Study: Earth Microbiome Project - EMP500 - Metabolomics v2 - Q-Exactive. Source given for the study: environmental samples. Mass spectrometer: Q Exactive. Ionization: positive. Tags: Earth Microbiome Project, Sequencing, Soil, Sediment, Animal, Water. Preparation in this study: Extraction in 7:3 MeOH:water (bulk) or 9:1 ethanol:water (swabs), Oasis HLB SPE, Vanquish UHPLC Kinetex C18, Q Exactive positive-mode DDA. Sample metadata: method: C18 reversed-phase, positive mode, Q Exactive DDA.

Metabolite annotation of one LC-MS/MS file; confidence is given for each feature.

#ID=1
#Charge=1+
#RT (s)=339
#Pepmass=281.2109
281.211 : 1.00 "C17H29O3+ (precursor)"
263.200 : 0.66 "C17H27O2+ (loss of H2O)"
151.112 : 0.45 "C10H15O+"
71.086 : 0.36 "C5H11+"
99.080 : 0.29
67.055 : 0.19 "C5H7+"
137.096 : 0.19 "C9H13O+"
109.101 : 0.18 "C8H13+"
95.085 : 0.15 "C7H11+"
93.070 : 0.15 "C7H9+"
95.049 : 0.14 "C6H7O+"
81.070 : 0.14 "C6H9+"
107.085 : 0.11 "C8H11+"
79.054 : 0.10 "C6H7+"
55.055 : 0.09 "C4H7+"
81.034 : 0.09
97.101 : 0.09 "C7H13+"
165.127 : 0.08
83.086 : 0.08 "C6H11+"
147.117 : 0.07 "C11H15+"
119.085 : 0.07 "C9H11+"
121.101 : 0.07
69.070 : 0.07 "C5H9+"
125.096 : 0.07 "C8H13O+"
91.054 : 0.07 "C7H7+"
105.070 : 0.06 "C8H9+"
149.096 : 0.06 "C10H13O+"
135.117 : 0.05 "C10H15+"
133.101 : 0.05 "C10H13+"
245.190 : 0.04 "C17H25O+ (loss of 2 H2O)"
83.049 : 0.04 "C5H7O+"
207.138 : 0.03
69.034 : 0.03
161.132 : 0.03 "C12H17+"
235.205 : 0.03 "C16H27O+ (loss of CH2O2)"
107.049 : 0.03 "C7H7O+"
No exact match. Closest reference: FA 18:2;O3 ([M+H-2H2O]+ 293.2111), shifted by -12.0000 (-C). That gives C17H29O3+. The link is tentative.

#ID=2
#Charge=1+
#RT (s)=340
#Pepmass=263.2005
151.112 : 1.00 "C10H15O+"
263.201 : 0.72 "C17H27O2+ (precursor)"
95.049 : 0.46 "C6H7O+"
81.070 : 0.25 "C6H9+"
109.101 : 0.25 "C8H13+"
67.055 : 0.25 "C5H7+"
95.086 : 0.25 "C7H11+"
93.070 : 0.24 "C7H9+"
71.086 : 0.17 "C5H11+"
119.086 : 0.15 "C9H11+"
121.101 : 0.15
79.054 : 0.15 "C6H7+"
99.080 : 0.14 "C6H11O+"
107.085 : 0.14 "C8H11+"
163.112 : 0.13 "C11H15O+"
165.127 : 0.12 "C11H17O+ (loss of C6H10O)"
147.117 : 0.12 "C11H15+"
69.070 : 0.12 "C5H9+"
133.101 : 0.11 "C10H13+"
135.116 : 0.11 "C10H15+"
105.070 : 0.10 "C8H9+"
207.138 : 0.10 "C13H19O2+ (loss of C4H8)"
91.054 : 0.09 "C7H7+"
57.070 : 0.09 "C4H9+"
245.226 : 0.08
83.086 : 0.08 "C6H11+"
217.159 : 0.08 "C15H21O+ (loss of C2H6O)"
245.190 : 0.08 "C17H25O+ (loss of H2O)"
109.065 : 0.07 "C7H9O+"
55.055 : 0.07 "C4H7+"
81.034 : 0.07 "C5H5O+"
149.096 : 0.07 "C10H13O+"
149.133 : 0.07 "C11H17+"
123.080 : 0.07 "C8H11O+"
131.086 : 0.06 "C10H11+"
85.065 : 0.06 "C5H9O+"
The ion is C17H27O2+.

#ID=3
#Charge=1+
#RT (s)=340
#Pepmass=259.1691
259.169 : 1.00 "C17H23O2+ (precursor)"
123.044 : 0.28 "C7H7O2+"
71.086 : 0.27 "C5H11+"
179.107 : 0.23 "C11H15O2+ (loss of C6H8)"
241.195 : 0.17
105.070 : 0.16 "C8H9+"
99.080 : 0.14 "C6H11O+"
161.132 : 0.13 "C12H17+ (loss of C5H6O2)"
93.070 : 0.11 "C7H9+"
81.034 : 0.11 "C5H5O+"
147.117 : 0.11 "C11H15+"
145.101 : 0.11 "C11H13+"
203.106 : 0.10 "C13H15O2+ (loss of C4H8)"
173.133 : 0.09 "C13H17+ (loss of C4H6O2)"
131.085 : 0.08 "C10H11+"
133.101 : 0.07 "C10H13+"
143.085 : 0.07 "C11H11+"
171.117 : 0.07 "C13H15+ (loss of C4H8O2)"
81.070 : 0.07 "C6H9+"
119.085 : 0.07 "C9H11+"
117.070 : 0.07 "C9H9+"
159.117 : 0.06 "C12H15+"
185.132 : 0.06 "C14H17+ (loss of C3H6O2)"
157.101 : 0.06 "C12H13+"
91.054 : 0.06 "C7H7+"
193.122 : 0.06 "C12H17O2+ (loss of C5H6)"
199.148 : 0.06 "C15H19+ (loss of C2H4O2)"
95.086 : 0.06 "C7H11+"
175.148 : 0.06 "C13H19+ (loss of C4H4O2)"
79.054 : 0.06 "C6H7+"
67.055 : 0.06 "C5H7+"
161.096 : 0.05 "C11H13O+ (loss of C6H10O)"
129.070 : 0.05 "C10H9+"
121.101 : 0.04
69.070 : 0.04 "C5H9+"
57.070 : 0.04 "C4H9+"
The ion is C17H23O2+.

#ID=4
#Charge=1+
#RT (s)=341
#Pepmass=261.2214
261.221 : 1.00 "C18H29O+ (precursor)"
95.086 : 0.32 "C7H11+"
243.211 : 0.32 "C18H27+ (loss of H2O)"
81.070 : 0.29 "C6H9+"
147.117 : 0.28 "C11H15+"
119.086 : 0.27 "C9H11+"
107.085 : 0.27 "C8H11+"
161.132 : 0.26 "C12H17+"
121.101 : 0.25
93.070 : 0.24 "C7H9+"
201.163 : 0.23 "C15H21+ (loss of C3H8O)"
133.101 : 0.22 "C10H13+"
163.112 : 0.21 "C11H15O+ (loss of C7H14)"
105.070 : 0.21 "C8H9+"
145.101 : 0.20 "C11H13+"
135.117 : 0.19 "C10H15+"
109.101 : 0.18 "C8H13+"
159.117 : 0.16 "C12H15+"
67.055 : 0.15 "C5H7+"
131.085 : 0.14 "C10H11+"
69.070 : 0.13 "C5H9+"
173.132 : 0.13 "C13H17+ (loss of C5H12O)"
79.054 : 0.12 "C6H7+"
149.132 : 0.12 "C11H17+"
91.054 : 0.12 "C7H7+"
243.175 : 0.12
163.148 : 0.10 "C12H19+ (loss of C6H10O)"
149.096 : 0.10 "C10H13O+"
177.128 : 0.09
55.055 : 0.09 "C4H7+"
175.148 : 0.08 "C13H19+ (loss of C5H10O)"
187.148 : 0.08 "C14H19+ (loss of C4H10O)"
225.163 : 0.07
135.081 : 0.07 "C9H11O+"
123.117 : 0.06 "C9H15+"
83.086 : 0.06 "C6H11+"
The ion is C18H29O+. Likely class: Fatty Acyls.

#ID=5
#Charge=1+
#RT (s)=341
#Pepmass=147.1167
147.117 : 1.00 "C11H15+ (precursor)"
105.070 : 0.65 "C8H9+ (loss of C3H6)"
119.085 : 0.55 "C9H11+ (loss of C2H4)"
91.054 : 0.34 "C7H7+ (loss of C4H8)"
123.964 : 0.32
124.015 : 0.20
64.928 : 0.08
67.055 : 0.07 "C5H7+ (loss of C6H8)"
81.070 : 0.06 "C6H9+ (loss of C5H6)"
79.054 : 0.06 "C6H7+ (loss of C5H8)"
69.070 : 0.04 "C5H9+ (loss of C6H6)"
93.070 : 0.04 "C7H9+ (loss of C4H6)"
142.025 : 0.04
145.101 : 0.03
55.055 : 0.03 "C4H7+ (loss of C7H8)"
105.954 : 0.02
117.070 : 0.02
119.049 : 0.02
129.070 : 0.02
84.081 : 0.02
97.008 : 0.02
The ion is C11H15+. May be an in-source fragment.

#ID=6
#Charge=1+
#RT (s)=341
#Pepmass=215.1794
215.179 : 1.00 "C16H23+ (precursor)"
159.117 : 0.15 "C12H15+ (loss of C4H8)"
133.101 : 0.13 "C10H13+ (loss of C6H10)"
95.085 : 0.11 "C7H11+"
145.101 : 0.11 "C11H13+ (loss of C5H10)"
119.085 : 0.11 "C9H11+ (loss of C7H12)"
105.070 : 0.09 "C8H9+"
121.101 : 0.08
173.132 : 0.08 "C13H17+ (loss of C3H6)"
107.085 : 0.08 "C8H11+"
81.070 : 0.07 "C6H9+"
131.085 : 0.06 "C10H11+ (loss of C6H12)"
187.148 : 0.06 "C14H19+ (loss of C2H4)"
93.070 : 0.06 "C7H9+"
147.117 : 0.05 "C11H15+ (loss of C5H8)"
109.101 : 0.03 "C8H13+"
135.117 : 0.03 "C10H15+ (loss of C6H8)"
67.055 : 0.03 "C5H7+"
91.054 : 0.03 "C7H7+"
83.086 : 0.03 "C6H11+"
117.070 : 0.03 "C9H9+ (loss of C7H14)"
79.054 : 0.02 "C6H7+"
157.101 : 0.01 "C12H13+ (loss of C4H10)"
197.132 : 0.01
123.117 : 0.01 "C9H15+ (loss of C7H8)"
55.055 : 0.01 "C4H7+"
171.117 : 0.01 "C13H15+ (loss of C3H8)"
69.070 : 0.01 "C5H9+"
149.133 : 0.01 "C11H17+ (loss of C5H6)"
169.101 : 0.01
125.060 : 0.01
173.096 : 0.01
57.034 : 0.01
187.112 : 0.01
The ion is C16H23+.

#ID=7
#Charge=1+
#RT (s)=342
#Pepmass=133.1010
133.101 : 1.00 "C10H13+ (precursor)"
105.070 : 0.88 "C8H9+ (loss of C2H4)"
91.054 : 0.56 "C7H7+ (loss of C3H6)"
131.085 : 0.07
79.054 : 0.04 "C6H7+ (loss of C4H6)"
55.055 : 0.03
67.055 : 0.03
93.070 : 0.02
103.054 : 0.02
115.054 : 0.02
The ion is C10H13+.

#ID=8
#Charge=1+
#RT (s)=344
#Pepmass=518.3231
184.073 : 1.00 "C5H15NO4P+"
104.107 : 0.87 "C5H14NO+"
86.096 : 0.22 "C5H12N+"
518.324 : 0.13 "C26H49NO7P+ (precursor)"
125.000 : 0.08 "C2H6O4P+"
60.081 : 0.05 "C3H10N+"
500.312 : 0.04 "C26H47NO6P+ (loss of H2O)"
LPC 18:3, C26H48NO7P, [M+H]+; lysophosphatidylcholine by its class-specific fragments.

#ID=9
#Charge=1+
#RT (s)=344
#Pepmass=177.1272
177.127 : 1.00 "C12H17O+ (precursor)"
159.117 : 0.26 "C12H15+ (loss of H2O)"
93.070 : 0.19 "C7H9+ (loss of C5H8O)"
133.101 : 0.15 "C10H13+ (loss of C2H4O)"
81.070 : 0.12 "C6H9+ (loss of C6H8O)"
149.132 : 0.12 "C11H17+ (loss of CO)"
131.085 : 0.10 "C10H11+ (loss of C2H6O)"
79.054 : 0.09 "C6H7+ (loss of C6H10O)"
117.070 : 0.09 "C9H9+ (loss of C3H8O)"
107.085 : 0.08 "C8H11+ (loss of C4H6O)"
121.101 : 0.07
67.055 : 0.07 "C5H7+"
91.054 : 0.07 "C7H7+ (loss of C5H10O)"
135.117 : 0.06 "C10H15+ (loss of C2H2O)"
105.070 : 0.05 "C8H9+ (loss of C4H8O)"
95.085 : 0.05 "C7H11+ (loss of C5H6O)"
135.080 : 0.05 "C9H11O+ (loss of C3H6)"
97.065 : 0.04 "C6H9O+ (loss of C6H8)"
95.049 : 0.04 "C6H7O+ (loss of C6H10)"
119.085 : 0.03 "C9H11+ (loss of C3H6O)"
145.028 : 0.03
149.096 : 0.03 "C10H13O+ (loss of C2H4)"
121.065 : 0.03 "C8H9O+ (loss of C4H8)"
69.070 : 0.03 "C5H9+"
107.049 : 0.02 "C7H7O+ (loss of C5H10)"
109.065 : 0.02 "C7H9O+ (loss of C5H8)"
83.086 : 0.02 "C6H11+ (loss of C6H6O)"
83.049 : 0.02 "C5H7O+ (loss of C7H10)"
81.034 : 0.02 "C5H5O+ (loss of C7H12)"
111.080 : 0.02 "C7H11O+ (loss of C5H6)"
55.018 : 0.01 "C3H3O+"
117.033 : 0.01
109.101 : 0.01 "C8H13+ (loss of C4H4O)"
99.080 : 0.01
85.065 : 0.01
57.034 : 0.01
The ion is C12H17O+.

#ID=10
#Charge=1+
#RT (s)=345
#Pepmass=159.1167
159.117 : 1.00 "C12H15+ (precursor)"
131.085 : 0.34 "C10H11+ (loss of C2H4)"
117.070 : 0.28 "C9H9+ (loss of C3H6)"
105.070 : 0.07 "C8H9+ (loss of C4H6)"
91.054 : 0.06 "C7H7+ (loss of C5H8)"
81.070 : 0.03 "C6H9+ (loss of C6H6)"
79.054 : 0.03 "C6H7+ (loss of C6H8)"
144.093 : 0.03
67.055 : 0.03 "C5H7+ (loss of C7H8)"
157.101 : 0.02
93.070 : 0.02 "C7H9+ (loss of C5H6)"
129.070 : 0.01
119.085 : 0.01
117.959 : 0.01
95.085 : 0.01
130.078 : 0.01
115.054 : 0.01
The ion is C12H15+.

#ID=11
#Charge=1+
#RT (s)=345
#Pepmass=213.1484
81.070 : 1.00 "C6H9+"
67.055 : 0.71 "C5H7+"
93.070 : 0.68 "C7H9+"
149.133 : 0.63 "C11H17+ (loss of CH2O2 + H2O)"
107.085 : 0.35 "C8H11+"
159.117 : 0.28 "C12H15+ (loss of 3 H2O)"
95.085 : 0.28 "C7H11+"
79.054 : 0.28 "C6H7+"
121.101 : 0.27
83.086 : 0.27 "C6H11+"
69.070 : 0.24 "C5H9+"
171.117 : 0.23
157.101 : 0.23
97.065 : 0.18 "C6H9O+"
133.101 : 0.18 "C10H13+ (loss of C2H8O3)"
111.081 : 0.17 "C7H11O+"
91.054 : 0.16 "C7H7+"
143.086 : 0.16 "C11H11+ (loss of CH10O3)"
135.117 : 0.16 "C10H15+ (loss of C2H6O3)"
55.055 : 0.15 "C4H7+"
131.086 : 0.14 "C10H11+ (loss of C2H10O3)"
177.127 : 0.14 "C12H17O+ (loss of 2 H2O)"
95.049 : 0.12 "C6H7O+"
57.034 : 0.12 "C3H5O+"
141.055 : 0.11 "C7H9O3+ (loss of C5H12)"
117.070 : 0.11 "C9H9+ (loss of C3H12O3)"
83.049 : 0.11 "C5H7O+"
97.101 : 0.10 "C7H13+"
119.086 : 0.09 "C9H11+ (loss of C3H10O3)"
105.070 : 0.09 "C8H9+"
73.065 : 0.09 "C4H9O+"
81.034 : 0.08 "C5H5O+"
109.101 : 0.08 "C8H13+"
195.138 : 0.07 "C12H19O2+ (loss of H2O)"
145.101 : 0.07 "C11H13+ (loss of CH8O3)"
71.086 : 0.07 "C5H11+"
The ion is C12H21O3+.

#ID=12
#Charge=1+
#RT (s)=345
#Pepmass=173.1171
109.101 : 1.00 "C8H13+ (loss of CH2O2 + H2O)"
67.055 : 0.82 "C5H7+"
131.085 : 0.17
81.070 : 0.11 "C6H9+ (loss of C3H8O3)"
145.101 : 0.08
83.086 : 0.08 "C6H11+ (loss of C3H6O3)"
173.117 : 0.08 "C9H17O3+ (precursor)"
119.085 : 0.06 "C9H11+ (loss of 3 H2O)"
59.050 : 0.06 "C3H7O+"
95.086 : 0.06 "C7H11+ (loss of C2H6O3)"
55.055 : 0.05 "C4H7+"
91.054 : 0.05 "C7H7+ (loss of C2H10O3)"
117.070 : 0.04
93.070 : 0.03
57.034 : 0.03
71.049 : 0.03
111.080 : 0.03
155.106 : 0.03
99.080 : 0.03
137.096 : 0.02
71.086 : 0.02
105.070 : 0.02
158.109 : 0.02
The ion is C9H17O3+.

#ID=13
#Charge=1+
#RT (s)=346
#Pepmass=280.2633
280.263 : 1.00 "C18H34NO+ (precursor)"
81.070 : 0.22 "C6H9+"
95.086 : 0.20 "C7H11+"
67.055 : 0.20 "C5H7+"
69.070 : 0.13 "C5H9+"
83.086 : 0.11 "C6H11+"
250.253 : 0.09 "C17H32N+ (loss of CH2O)"
79.054 : 0.09 "C6H7+"
93.070 : 0.09 "C7H9+"
57.070 : 0.08 "C4H9+"
71.086 : 0.07 "C5H11+"
109.101 : 0.07 "C8H13+"
121.101 : 0.07
107.085 : 0.07 "C8H11+"
262.252 : 0.06 "C18H32N+ (loss of H2O)"
82.073 : 0.06
55.055 : 0.06 "C4H7+"
97.101 : 0.05 "C7H13+"
96.089 : 0.05
123.117 : 0.05 "C9H15+"
56.050 : 0.05 "C3H6N+"
82.065 : 0.05 "C5H8N+"
135.117 : 0.05 "C10H15+"
119.085 : 0.05 "C9H11+"
262.223 : 0.05
110.104 : 0.04
91.054 : 0.04 "C7H7+"
68.058 : 0.03
86.060 : 0.03 "C4H8NO+"
133.101 : 0.03 "C10H13+"
105.070 : 0.03 "C8H9+"
100.075 : 0.03 "C5H10NO+"
108.089 : 0.03
244.213 : 0.03
142.131 : 0.03
141.127 : 0.02 "C9H17O+"
The ion is C18H34NO+.

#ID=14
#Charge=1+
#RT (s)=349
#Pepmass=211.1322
81.034 : 1.00 "C5H5O+"
193.122 : 0.58 "C12H17O2+ (loss of H2O)"
83.086 : 0.52 "C6H11+"
83.049 : 0.47 "C5H7O+"
95.049 : 0.46 "C6H7O+"
81.070 : 0.44 "C6H9+"
175.112 : 0.36 "C12H15O+ (loss of 2 H2O)"
91.054 : 0.29 "C7H7+"
157.101 : 0.29 "C12H13+ (loss of 3 H2O)"
79.054 : 0.28 "C6H7+"
105.070 : 0.27 "C8H9+"
119.085 : 0.27 "C9H11+ (loss of C3H8O3)"
133.101 : 0.27 "C10H13+ (loss of C2H6O3)"
55.055 : 0.26 "C4H7+"
67.055 : 0.26 "C5H7+"
147.117 : 0.25 "C11H15+ (loss of CH2O2 + H2O)"
95.086 : 0.25 "C7H11+"
211.132 : 0.23 "C12H19O3+ (precursor)"
93.070 : 0.21 "C7H9+"
131.085 : 0.19 "C10H11+ (loss of C2H8O3)"
111.080 : 0.16 "C7H11O+"
107.085 : 0.15 "C8H11+"
153.091 : 0.14 "C9H13O2+ (loss of C3H6O)"
69.070 : 0.13 "C5H9+"
71.049 : 0.13 "C4H7O+"
129.070 : 0.13 "C10H9+ (loss of C2H10O3)"
99.044 : 0.12 "C5H7O2+"
97.101 : 0.12 "C7H13+"
69.034 : 0.12 "C4H5O+"
123.080 : 0.11 "C8H11O+ (loss of C4H8O2)"
109.101 : 0.11 "C8H13+"
109.065 : 0.10 "C7H9O+"
149.096 : 0.10 "C10H13O+ (loss of C2H6O2)"
169.101 : 0.09
107.049 : 0.09 "C7H7O+"
121.101 : 0.08
The ion is C12H19O3+.

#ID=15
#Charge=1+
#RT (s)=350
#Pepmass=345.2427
215.179 : 1.00 "C16H23+"
105.033 : 0.95 "C7H5O+"
345.242 : 0.84 "C22H33O3+ (precursor)"
327.232 : 0.57 "C22H31O2+ (loss of H2O)"
187.023 : 0.49
149.060 : 0.48 "C9H9O2+"
141.018 : 0.46
95.086 : 0.34 "C7H11+"
131.085 : 0.32 "C10H11+"
81.070 : 0.31 "C6H9+"
121.101 : 0.31
159.117 : 0.31 "C12H15+"
173.133 : 0.31 "C13H17+"
93.070 : 0.31 "C7H9+"
107.086 : 0.31 "C8H11+"
175.148 : 0.31 "C13H19+"
159.029 : 0.30
135.117 : 0.30 "C10H15+"
133.101 : 0.29 "C10H13+"
105.070 : 0.29 "C8H9+"
119.085 : 0.29 "C9H11+"
145.101 : 0.29 "C11H13+"
147.117 : 0.27 "C11H15+"
161.132 : 0.23 "C12H17+"
87.044 : 0.22 "C4H7O2+"
169.013 : 0.22
109.101 : 0.21 "C8H13+"
67.055 : 0.21 "C5H7+"
91.054 : 0.20 "C7H7+"
199.148 : 0.19 "C15H19+"
117.070 : 0.17 "C9H9+"
106.037 : 0.17
123.008 : 0.17
229.195 : 0.17 "C17H25+"
163.148 : 0.15 "C12H19+"
143.086 : 0.15 "C11H11+"
The ion is C22H33O3+.

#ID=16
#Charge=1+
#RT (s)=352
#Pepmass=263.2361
263.237 : 1.00 "C18H31O+ (precursor)"
245.226 : 0.71 "C18H29+ (loss of H2O)"
95.086 : 0.62 "C7H11+"
81.070 : 0.59 "C6H9+"
109.101 : 0.44 "C8H13+"
67.055 : 0.32 "C5H7+"
133.101 : 0.29 "C10H13+"
121.101 : 0.28
107.085 : 0.25 "C8H11+"
147.117 : 0.24 "C11H15+"
119.085 : 0.23 "C9H11+"
161.132 : 0.23 "C12H17+"
123.117 : 0.23 "C9H15+"
93.070 : 0.22 "C7H9+"
135.117 : 0.19 "C10H15+"
57.070 : 0.18 "C4H9+"
149.132 : 0.18 "C11H17+"
69.070 : 0.17 "C5H9+"
105.070 : 0.16 "C8H9+"
175.148 : 0.14 "C13H19+ (loss of C5H12O)"
163.148 : 0.14 "C12H19+"
83.086 : 0.13 "C6H11+"
71.086 : 0.12 "C5H11+"
91.054 : 0.12 "C7H7+"
79.054 : 0.11 "C6H7+"
189.164 : 0.11 "C14H21+ (loss of C4H10O)"
165.164 : 0.08 "C12H21+ (loss of C6H10O)"
137.132 : 0.08 "C10H17+"
55.055 : 0.08 "C4H7+"
99.080 : 0.07 "C6H11O+"
97.101 : 0.07 "C7H13+"
137.096 : 0.07 "C9H13O+"
219.210 : 0.07 "C16H27+ (loss of C2H4O)"
97.065 : 0.06 "C6H9O+"
151.112 : 0.06 "C10H15O+"
151.148 : 0.06 "C11H19+"
The ion is C18H31O+. Likely class: Fatty Acyls.

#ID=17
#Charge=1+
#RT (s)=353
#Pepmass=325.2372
223.205 : 1.00 "C15H27O+"
71.086 : 0.67 "C5H11+"
81.070 : 0.62 "C6H9+"
57.070 : 0.55 "C4H9+"
141.127 : 0.55 "C9H17O+"
67.054 : 0.39 "C5H7+"
95.085 : 0.38 "C7H11+"
93.070 : 0.30 "C7H9+"
169.086 : 0.28 "C9H13O3+"
79.054 : 0.28 "C6H7+"
109.101 : 0.27 "C8H13+"
123.117 : 0.27 "C9H15+"
107.085 : 0.26 "C8H11+"
121.101 : 0.25
251.201 : 0.21 "C16H27O2+ (loss of C3H6O2)"
325.240 : 0.20 "C19H33O4+ (precursor)"
233.190 : 0.18 "C16H25O+ (loss of C3H8O3)"
183.138 : 0.17 "C11H19O2+"
99.080 : 0.16 "C6H11O+"
69.070 : 0.14 "C5H9+"
141.091 : 0.14 "C8H13O2+"
135.116 : 0.14 "C10H15+"
83.086 : 0.13 "C6H11+"
57.034 : 0.13 "C3H5O+"
111.080 : 0.12 "C7H11O+"
91.054 : 0.12 "C7H7+"
119.086 : 0.12 "C9H11+"
131.085 : 0.12 "C10H11+"
133.101 : 0.12 "C10H13+"
97.101 : 0.12 "C7H13+"
169.101 : 0.11 "C13H13+"
149.060 : 0.11 "C9H9O2+"
105.033 : 0.11 "C7H5O+"
159.117 : 0.11 "C12H15+"
55.055 : 0.10 "C4H7+"
105.070 : 0.10 "C8H9+"
The ion is C19H33O4+.

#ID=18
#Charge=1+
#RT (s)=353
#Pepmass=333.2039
333.204 : 1.00 "C18H30NaO4+ (precursor)"
105.033 : 0.40 "C7H5O+"
149.060 : 0.34 "C9H9O2+"
197.012 : 0.09
215.022 : 0.06
95.049 : 0.03 "C6H7O+"
267.054 : 0.02
179.002 : 0.02
93.070 : 0.02 "C7H9+"
71.086 : 0.01
95.085 : 0.01
315.232 : 0.01
107.086 : 0.01
109.065 : 0.01
109.101 : 0.01
150.063 : 0.01
119.085 : 0.01
55.055 : 0.01
273.078 : 0.01
195.098 : 0.01
137.096 : 0.01
149.096 : 0.01
The ion is C18H30NaO4+. Likely class: Fatty Acyls. This ion alone may not settle the call.
